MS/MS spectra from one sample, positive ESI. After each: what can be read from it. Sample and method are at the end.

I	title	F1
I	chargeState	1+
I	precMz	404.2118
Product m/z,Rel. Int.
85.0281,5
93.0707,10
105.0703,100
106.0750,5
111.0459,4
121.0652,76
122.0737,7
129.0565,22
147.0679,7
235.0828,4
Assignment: Likely formula C22H26O6 ([M+NH4]+, ion C22H30NO6+). Estimated probability 0.96. RT = 320 s.
Chance of each structure for C22H26O6 [M+NH4]+: Cc1ccc(C2OC3COC(c4ccc(C)cc4)OC3C(C(O)CO)O2)cc1 0.47; Cc1ccc(C2OCC(C(O)C(O)C3COC(c4ccc(C)cc4)O3)O2)cc1 0.09; Cc1ccccc1C1OC2COC(c3ccccc3C)OC2C(C(O)CO)O1 0.04; Cc1ccc(C2OCC(C3OC(c4ccc(C)cc4)OC3C(O)CO)O2)cc1 0.03; not listed 0.37
Peaks: 129.0565: C6H9O3+; 121.0652: C8H9O+; 111.0459: C6H7O2+; 105.0703: C8H9+; 93.0707: C7H9+; 85.0281: C4H5O2+

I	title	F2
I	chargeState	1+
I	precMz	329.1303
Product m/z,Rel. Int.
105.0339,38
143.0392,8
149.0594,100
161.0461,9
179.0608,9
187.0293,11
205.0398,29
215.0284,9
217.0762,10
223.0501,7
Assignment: Formula only (level 4): C18H17FN2O3, [M+H]+. RT = 59 s.
Peaks: 205.0398: C10H6FN2O2+

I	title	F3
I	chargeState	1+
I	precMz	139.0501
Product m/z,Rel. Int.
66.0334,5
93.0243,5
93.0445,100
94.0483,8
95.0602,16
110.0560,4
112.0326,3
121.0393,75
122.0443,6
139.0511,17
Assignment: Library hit: Urocanic acid; C6H6N2O2; [M+H]+; O=C(O)C=Cc1cnc[nH]1. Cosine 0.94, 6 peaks. RT = 17 s.
Peaks: 139.0511: C6H7N2O2+ (precursor); 121.0393: C6H5N2O+; 95.0602: C5H7N2+; 93.0445: C5H5N2+; 66.0334: C4H4N+

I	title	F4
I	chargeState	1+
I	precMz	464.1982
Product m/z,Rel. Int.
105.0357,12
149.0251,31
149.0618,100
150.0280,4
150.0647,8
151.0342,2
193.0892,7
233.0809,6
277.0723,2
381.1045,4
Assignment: Likely formula C23H26O9 ([M+NH4]+, ion C23H30NO9+). Estimated probability 0.97. RT = 308 s.
Chance of each structure for C23H26O9 [M+NH4]+: O=C(OCCOCCOC(=O)c1ccccc1C(=O)OCCOCCO)c1ccccc1 (in silico) 0.23; not listed 0.77
Peaks: 233.0809: C13H13O4+; 149.0618: C9H9O2+; 149.0251: C8H5O3+

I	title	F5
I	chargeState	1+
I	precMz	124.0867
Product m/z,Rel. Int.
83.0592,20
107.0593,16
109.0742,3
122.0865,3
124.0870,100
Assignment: The ion is C6H10N3+. Estimated probability 1.00. RT = 731 s.
Peaks: 124.0870: C6H10N3+ (precursor); 107.0593: C6H7N2+; 83.0592: C4H7N2+

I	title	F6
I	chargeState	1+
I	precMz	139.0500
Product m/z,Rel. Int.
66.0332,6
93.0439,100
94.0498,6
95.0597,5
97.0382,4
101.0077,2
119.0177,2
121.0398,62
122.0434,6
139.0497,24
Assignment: Urocanic acid, C6H6N2O2, [M+H]+, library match (level 2). SMILES c1(C=CC(=O)O)cnc[nH]1 Regioisomers cannot be ruled out by MS2. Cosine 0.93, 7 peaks. RT = 16 s.
Peaks: 139.0497: C6H7N2O2+ (precursor); 121.0398: C6H5N2O+; 97.0382: C4H5N2O+; 95.0597: C5H7N2+; 93.0439: C5H5N2+; 66.0332: C4H4N+

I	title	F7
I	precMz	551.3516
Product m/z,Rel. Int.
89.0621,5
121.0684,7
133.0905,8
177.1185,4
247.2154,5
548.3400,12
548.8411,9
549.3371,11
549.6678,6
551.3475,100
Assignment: Unknown. RT = 420 s

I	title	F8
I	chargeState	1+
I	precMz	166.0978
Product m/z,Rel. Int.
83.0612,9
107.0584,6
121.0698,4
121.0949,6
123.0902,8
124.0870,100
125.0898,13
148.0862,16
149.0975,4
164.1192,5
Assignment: Likely formula C8H11N3O ([M+H]+, ion C8H12N3O+). Estimated probability 0.94. RT = 728 s.
Chance of each structure for C8H11N3O [M+H]+: N-(4,6-dimethylpyrimidin-2-yl)acetamide, CC(=O)Nc1nc(C)cc(C)n1 0.05; N-(2,5-dimethylpyrimidin-4-yl)acetamide, CC(=O)Nc1nc(C)ncc1C (in silico) 0.05; not listed 0.90
Peaks: 148.0862: C8H10N3+; 124.0870: C6H10N3+; 123.0902: C7H11N2+; 83.0612: C4H7N2+

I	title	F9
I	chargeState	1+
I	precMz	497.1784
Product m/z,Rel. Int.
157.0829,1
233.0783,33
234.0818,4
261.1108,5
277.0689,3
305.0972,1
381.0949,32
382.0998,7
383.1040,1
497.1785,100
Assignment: Likely formula C25H30O9 ([M+Na]+, ion C25H30NaO9+). Estimated probability 0.92. RT = 340 s.
Peaks: 497.1785: C25H30NaO9+ (precursor); 381.0949: C19H18NaO7+; 233.0783: C11H14NaO4+

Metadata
Sample origin: Homo sapiens
Mass spectrometer: maXis
Preparation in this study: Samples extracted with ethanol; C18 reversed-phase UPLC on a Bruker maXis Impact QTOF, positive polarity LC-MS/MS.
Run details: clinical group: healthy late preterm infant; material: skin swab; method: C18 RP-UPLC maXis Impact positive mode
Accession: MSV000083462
